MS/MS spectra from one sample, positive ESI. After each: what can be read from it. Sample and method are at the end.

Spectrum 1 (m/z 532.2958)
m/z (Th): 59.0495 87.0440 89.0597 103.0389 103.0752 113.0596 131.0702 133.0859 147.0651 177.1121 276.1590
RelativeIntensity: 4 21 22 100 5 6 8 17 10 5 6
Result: C22H46NO13+; most likely C22H42O13 as [M+NH4]+. No structure assigned. Likely class: Carboxylic acids and derivatives. Confidence 0.97. Eluted at 3.1 min.
Possible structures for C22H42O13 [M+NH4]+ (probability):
- 0.21 COC(=O)CCOCCOCCOCCOCCOCCOCCOCCOCCOCC(=O)O
- 0.18 O=CCOCCOCCOCCOCCOCCOCCOCCOCCOCCOCC(=O)O
- 0.06 COC(=O)COCCOCCOCCOCCOCCOCCOCCOCCOCC(=O)OC
- 0.06 CC(=O)OCCOCCOCCOCCOCCOCCOCCOCCOCCOCC(=O)O
- 0.49 not listed

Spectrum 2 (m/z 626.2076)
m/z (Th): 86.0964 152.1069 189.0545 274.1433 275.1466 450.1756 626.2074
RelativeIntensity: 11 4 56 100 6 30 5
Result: C28H36NO15+; most likely C28H35NO15 as [M+H]+. No structure assigned. Confidence 0.96. Eluted at 3.1 min.

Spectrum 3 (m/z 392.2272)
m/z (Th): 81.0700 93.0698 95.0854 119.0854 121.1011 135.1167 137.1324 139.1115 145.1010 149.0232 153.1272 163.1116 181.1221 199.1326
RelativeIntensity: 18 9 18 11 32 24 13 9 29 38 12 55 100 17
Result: C18H34NO8+; most likely C18H30O8 as [M+NH4]+. No structure assigned. Confidence 0.98. Eluted at 3.2 min.

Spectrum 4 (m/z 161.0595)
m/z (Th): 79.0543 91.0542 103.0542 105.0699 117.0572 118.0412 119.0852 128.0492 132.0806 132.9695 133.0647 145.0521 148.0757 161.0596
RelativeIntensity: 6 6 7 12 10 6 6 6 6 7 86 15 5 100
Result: Ion formula C10H9O2+; adduct and structure open. Confidence 1.00. Eluted at 3.2 min.
Possible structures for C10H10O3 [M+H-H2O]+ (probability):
- 0.27 4-Methoxycinnamic acid, COc1ccc(C=CC(=O)O)cc1
- 0.04 Methyl 4-hydroxycinnamate, COC(=O)C=Cc1ccc(O)cc1
- 0.69 not listed

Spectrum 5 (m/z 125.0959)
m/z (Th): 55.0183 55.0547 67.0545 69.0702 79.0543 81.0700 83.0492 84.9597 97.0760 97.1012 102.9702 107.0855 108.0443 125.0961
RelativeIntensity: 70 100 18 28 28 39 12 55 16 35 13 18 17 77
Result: Ion formula C8H13O+; adduct and structure open. Confidence 1.00. Eluted at 3.2 min.

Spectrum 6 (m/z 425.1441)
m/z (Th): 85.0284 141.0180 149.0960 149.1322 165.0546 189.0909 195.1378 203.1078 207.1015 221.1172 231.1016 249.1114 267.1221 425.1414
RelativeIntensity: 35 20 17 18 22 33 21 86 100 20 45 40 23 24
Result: Ion formula C20H25O10+; adduct and structure open. Confidence 0.91. Eluted at 3.3 min.

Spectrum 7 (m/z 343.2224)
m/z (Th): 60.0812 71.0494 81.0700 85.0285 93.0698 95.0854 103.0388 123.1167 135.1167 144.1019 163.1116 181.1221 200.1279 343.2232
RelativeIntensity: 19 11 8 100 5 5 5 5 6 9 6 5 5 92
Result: C17H31N2O5+; most likely C17H30N2O5 as [M+H]+. No structure assigned. Confidence 0.74. Eluted at 3.3 min.
Possible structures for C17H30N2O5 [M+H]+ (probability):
- 0.15 CCCCCC1=NOC(CC(=O)OC(CC(=O)[O-])C[N+](C)(C)C)C1 (in silico)
- 0.85 not listed

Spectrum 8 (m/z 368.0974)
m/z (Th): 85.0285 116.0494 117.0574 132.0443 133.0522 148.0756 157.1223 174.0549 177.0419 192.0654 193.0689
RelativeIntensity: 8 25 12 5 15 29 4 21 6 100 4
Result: Ion formula C16H18NO9+; adduct and structure open. Likely class: Organooxygen compounds. Confidence 1.00. Eluted at 3.3 min.

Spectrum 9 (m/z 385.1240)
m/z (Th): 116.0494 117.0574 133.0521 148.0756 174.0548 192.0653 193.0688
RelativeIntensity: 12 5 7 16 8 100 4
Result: C16H21N2O9+; most likely C16H17NO9 as [M+NH4]+. No structure assigned. Likely class: Organooxygen compounds. Confidence 0.99. Eluted at 3.3 min.
Possible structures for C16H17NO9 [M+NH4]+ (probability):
- 0.12 COn1cc(C(=O)OC2OC(C(=O)O)C(O)C(O)C2O)c2ccccc21 (in silico)
- 0.88 not listed

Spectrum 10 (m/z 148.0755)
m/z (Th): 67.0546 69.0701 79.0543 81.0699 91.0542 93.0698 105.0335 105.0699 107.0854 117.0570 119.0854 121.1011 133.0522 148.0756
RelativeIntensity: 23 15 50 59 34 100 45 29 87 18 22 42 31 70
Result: Ion formula C9H10NO+; adduct and structure open. May be an in-source fragment. Confidence 0.99. Eluted at 3.3 min.

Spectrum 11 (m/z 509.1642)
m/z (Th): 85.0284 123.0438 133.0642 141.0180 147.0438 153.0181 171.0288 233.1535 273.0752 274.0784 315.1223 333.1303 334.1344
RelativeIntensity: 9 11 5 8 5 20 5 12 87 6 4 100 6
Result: Not annotated. Eluted at 3.3 min.

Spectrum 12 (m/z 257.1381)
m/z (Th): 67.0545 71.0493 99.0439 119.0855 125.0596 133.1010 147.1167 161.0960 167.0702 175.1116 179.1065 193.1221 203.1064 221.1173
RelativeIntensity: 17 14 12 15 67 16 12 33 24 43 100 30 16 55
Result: Ion formula C13H21O5+; adduct and structure open. Confidence 0.99. Eluted at 3.3 min.

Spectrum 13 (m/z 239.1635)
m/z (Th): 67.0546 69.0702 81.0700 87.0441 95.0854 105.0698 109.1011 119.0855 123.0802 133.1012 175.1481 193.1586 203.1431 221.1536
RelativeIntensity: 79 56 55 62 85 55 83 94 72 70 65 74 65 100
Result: Ion formula C14H23O3+; adduct and structure open. May be an in-source fragment. Confidence 1.00. Eluted at 3.4 min.

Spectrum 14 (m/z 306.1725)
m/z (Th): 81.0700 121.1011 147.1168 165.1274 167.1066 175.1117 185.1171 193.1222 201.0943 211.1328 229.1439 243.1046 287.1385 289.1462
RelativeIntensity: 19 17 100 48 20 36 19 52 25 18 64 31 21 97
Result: Formula only (level 4): ion C14H28NO4S+; adduct uncertain. Eluted at 3.4 min.

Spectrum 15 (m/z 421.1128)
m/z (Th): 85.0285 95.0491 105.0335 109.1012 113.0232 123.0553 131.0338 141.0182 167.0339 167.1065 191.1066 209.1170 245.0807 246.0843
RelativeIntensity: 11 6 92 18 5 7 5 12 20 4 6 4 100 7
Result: C20H21O10+; most likely C20H20O10 as [M+H]+. No structure assigned. Confidence 0.99. Eluted at 3.5 min.

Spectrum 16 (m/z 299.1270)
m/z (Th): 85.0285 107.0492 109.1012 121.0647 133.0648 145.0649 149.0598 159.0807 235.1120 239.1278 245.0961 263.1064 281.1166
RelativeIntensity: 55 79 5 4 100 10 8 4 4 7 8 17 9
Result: Level 3: C18H18O4 | [M+H]+ | Enterolactone or isomer | O=C1OCC(Cc2cccc(O)c2)C1Cc1cccc(O)c1. Eluted at 3.5 min.

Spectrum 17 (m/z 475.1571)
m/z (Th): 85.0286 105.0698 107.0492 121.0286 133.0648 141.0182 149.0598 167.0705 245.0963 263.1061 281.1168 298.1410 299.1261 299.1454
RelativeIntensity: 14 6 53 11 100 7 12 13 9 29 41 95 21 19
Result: C24H27O10+; most likely C24H26O10 as [M+H]+. No structure assigned. Confidence 0.92. Eluted at 3.5 min.
Possible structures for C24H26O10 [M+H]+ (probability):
- 0.13 Enterolactone 3''-glucuronide, O=C1OCC(Cc2cccc(OC3OC(C(=O)O)C(O)C(O)C3O)c2)C1Cc1cccc(O)c1
- 0.10 Enterolactone 3'-glucuronide, O=C1OCC(Cc2cccc(O)c2)C1Cc1cccc(OC2OC(C(=O)O)C(O)C(O)C2O)c1
- 0.77 not listed

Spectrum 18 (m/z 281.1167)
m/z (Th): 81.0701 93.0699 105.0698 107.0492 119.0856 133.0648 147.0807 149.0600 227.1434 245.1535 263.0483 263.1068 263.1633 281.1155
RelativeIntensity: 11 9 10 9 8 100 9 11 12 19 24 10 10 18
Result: Ion formula C18H17O3+; adduct and structure open. Confidence 0.98. Eluted at 3.5 min.

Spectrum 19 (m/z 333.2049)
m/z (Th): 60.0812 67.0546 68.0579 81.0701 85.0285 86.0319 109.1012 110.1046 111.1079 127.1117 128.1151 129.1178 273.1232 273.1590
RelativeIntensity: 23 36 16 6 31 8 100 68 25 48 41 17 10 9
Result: Ion formula C20H29O4+; adduct and structure open. Confidence 0.93. Eluted at 3.5 min.

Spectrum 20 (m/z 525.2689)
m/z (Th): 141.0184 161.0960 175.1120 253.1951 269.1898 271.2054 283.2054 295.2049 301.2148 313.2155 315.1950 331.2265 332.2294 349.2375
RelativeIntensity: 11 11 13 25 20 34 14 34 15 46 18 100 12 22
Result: C27H41O10+; most likely C27H40O10 as [M+H]+. No structure assigned. Likely class: Steroids and steroid derivatives. Confidence 0.91. Eluted at 3.6 min.
Possible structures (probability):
- 0.17 CC12CC(=O)C3C(CCC4CC(OC5OC(C(=O)O)C(O)C(O)C5O)CCC43C)C1CCC2C(=O)CO as [M+H]+
- 0.11 Cortolone-3-glucuronide, CC12CC(OC3OC(C(=O)O)C(O)C(O)C3O)CCC1CCC1C2C(=O)CC2(C)C1CCC2(O)C(O)CO as [M+H-H2O]+
- 0.10 CC12CC(=O)C3C(CCC4CC(O)CCC43C)C1CCC2C(=O)COC1OC(C(=O)O)C(O)C(O)C1O as [M+H]+
- 0.62 not listed

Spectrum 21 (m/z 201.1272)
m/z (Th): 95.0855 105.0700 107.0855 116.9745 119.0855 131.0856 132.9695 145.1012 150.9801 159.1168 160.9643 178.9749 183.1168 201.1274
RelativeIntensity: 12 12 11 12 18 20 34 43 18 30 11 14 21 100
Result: Ion formula C14H17O+; adduct and structure open. Confidence 0.97. Eluted at 3.6 min.

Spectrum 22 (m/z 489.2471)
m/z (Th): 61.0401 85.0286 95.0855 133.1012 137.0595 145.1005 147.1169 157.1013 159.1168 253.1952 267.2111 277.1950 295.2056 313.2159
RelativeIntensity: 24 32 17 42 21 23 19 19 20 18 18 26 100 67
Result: Ion formula C27H37O8+; adduct and structure open. Likely class: Steroids and steroid derivatives. Confidence 0.99. Eluted at 3.6 min.
Possible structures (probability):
- 0.13 CC12CC(=O)C3C(CCC4CC(O)CCC43C)C1CCC2C(=O)COC1OC(C(=O)O)C(O)C(O)C1O as [M+H-2H2O]+
- 0.03 C#CC1(OC2OC(C(=O)O)C(O)C(O)C2O)CCC2C3CCC4=CC(=O)CCC4C3CCC21CC as [M+H]+
- 0.03 CC12CC(=O)C3C(CCC4CC(OC5OC(C(=O)O)C(O)C(O)C5O)CCC43C)C1CCC2C(=O)CO as [M+H-2H2O]+
- 0.81 not listed

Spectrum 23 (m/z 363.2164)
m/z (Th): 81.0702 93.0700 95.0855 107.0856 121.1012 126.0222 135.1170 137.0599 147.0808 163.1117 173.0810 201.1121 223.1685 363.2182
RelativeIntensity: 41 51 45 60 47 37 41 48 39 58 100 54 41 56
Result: C21H31O5+; most likely C21H30O5 as [M+H]+. No structure assigned. Confidence 0.84. Eluted at 3.6 min.
Possible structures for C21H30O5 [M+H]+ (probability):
- 0.08 CC12CCC3C(CCC4=CC(=O)CC(O)C43C)C1CCC2C(=O)C(O)O
- 0.04 Hydrocortisone, CC12CCC(=O)C=C1CCC1C2C(O)CC2(C)C1CCC2(O)C(=O)CO
- 0.03 COC1C=C(CCC2(C)C(C)CCC3(C)C(C(=O)O)=CCCC32)C(=O)O1
- 0.85 not listed

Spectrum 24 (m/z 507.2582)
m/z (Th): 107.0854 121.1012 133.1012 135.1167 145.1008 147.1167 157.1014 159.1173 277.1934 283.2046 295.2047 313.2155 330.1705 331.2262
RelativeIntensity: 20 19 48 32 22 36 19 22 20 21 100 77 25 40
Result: Precursor ion composition C27H39O9+; no structure assigned. Eluted at 3.6 min.

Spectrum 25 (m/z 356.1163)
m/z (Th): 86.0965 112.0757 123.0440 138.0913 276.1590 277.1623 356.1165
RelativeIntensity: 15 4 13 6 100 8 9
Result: C16H22NO6S+; most likely C16H21NO6S as [M+H]+. No structure assigned. Likely class: Organic sulfuric acids and derivatives. Confidence 0.94. Eluted at 3.7 min.
Possible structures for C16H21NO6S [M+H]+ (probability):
- 0.09 O=C(C=CCCc1ccc(OS(=O)(=O)O)c(O)c1)N1CCCCC1 (in silico)
- 0.06 O=C(C=CCCc1ccc(O)c(OS(=O)(=O)O)c1)N1CCCCC1 (in silico)
- 0.85 not listed

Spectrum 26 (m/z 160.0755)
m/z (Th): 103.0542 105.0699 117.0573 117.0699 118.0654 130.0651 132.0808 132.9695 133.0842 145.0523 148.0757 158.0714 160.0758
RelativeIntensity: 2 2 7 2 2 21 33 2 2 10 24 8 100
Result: Ion formula C10H10NO+; adduct and structure open. Confidence 1.00. Eluted at 3.7 min.

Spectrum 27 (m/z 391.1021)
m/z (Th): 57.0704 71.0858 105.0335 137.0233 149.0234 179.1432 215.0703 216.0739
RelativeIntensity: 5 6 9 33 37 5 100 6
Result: C19H19O9+; most likely C19H18O9 as [M+H]+. No structure assigned. Likely class: Organooxygen compounds. Confidence 0.97. Eluted at 3.7 min.

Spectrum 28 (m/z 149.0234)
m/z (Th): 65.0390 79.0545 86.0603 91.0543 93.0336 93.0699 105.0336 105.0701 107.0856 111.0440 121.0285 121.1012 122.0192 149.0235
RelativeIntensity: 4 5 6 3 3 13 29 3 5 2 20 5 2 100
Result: Ion formula C8H5O3+; adduct and structure open. Confidence 1.00. Eluted at 3.8 min.

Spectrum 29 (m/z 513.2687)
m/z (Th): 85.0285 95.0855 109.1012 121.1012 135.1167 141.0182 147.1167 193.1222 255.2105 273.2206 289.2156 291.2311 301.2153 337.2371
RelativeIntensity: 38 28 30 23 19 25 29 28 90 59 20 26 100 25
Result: C26H41O10+; most likely C26H40O10 as [M+H]+. No structure assigned. Confidence 0.93. Eluted at 4.0 min.

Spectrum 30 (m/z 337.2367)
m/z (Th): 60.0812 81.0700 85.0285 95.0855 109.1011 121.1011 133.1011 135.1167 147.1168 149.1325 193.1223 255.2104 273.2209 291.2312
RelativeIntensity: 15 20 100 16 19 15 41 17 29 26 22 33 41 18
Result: Ion formula C20H33O4+; adduct and structure open. Confidence 1.00. Eluted at 4.2 min.

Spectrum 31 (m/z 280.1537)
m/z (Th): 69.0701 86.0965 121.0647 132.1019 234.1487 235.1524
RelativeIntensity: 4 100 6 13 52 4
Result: Level 3: related to the [M+H]+ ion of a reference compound, CCC(C)C(NC(=O)CCc1ccccc1)C(=O)O, with +O (+15.9949 Da). So [M+H]+ of C15H21NO4. The formula is firmer than the structure. Eluted at 4.2 min.

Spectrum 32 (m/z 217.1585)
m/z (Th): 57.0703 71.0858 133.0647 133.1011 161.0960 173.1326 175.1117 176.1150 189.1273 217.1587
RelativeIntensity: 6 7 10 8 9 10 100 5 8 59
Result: Ion formula C15H21O+; adduct and structure open. Confidence 1.00. Eluted at 4.2 min.

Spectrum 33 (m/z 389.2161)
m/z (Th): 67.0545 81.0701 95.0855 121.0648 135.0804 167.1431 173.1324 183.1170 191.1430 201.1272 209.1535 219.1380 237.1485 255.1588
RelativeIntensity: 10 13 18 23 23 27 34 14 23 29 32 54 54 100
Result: C19H33O8+; most likely C19H32O8 as [M+H]+. No structure assigned. Confidence 0.97. Eluted at 4.2 min.

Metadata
Source: Homo sapiens
Mass spectrometer: Q Exactive
Preparation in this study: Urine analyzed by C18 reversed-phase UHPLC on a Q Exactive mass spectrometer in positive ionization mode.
Material: urine
Clinical group: healthy
Method: C18 RP-UHPLC positive mode, Q Exactive
Data set: SEED Grants - - Urine
Repository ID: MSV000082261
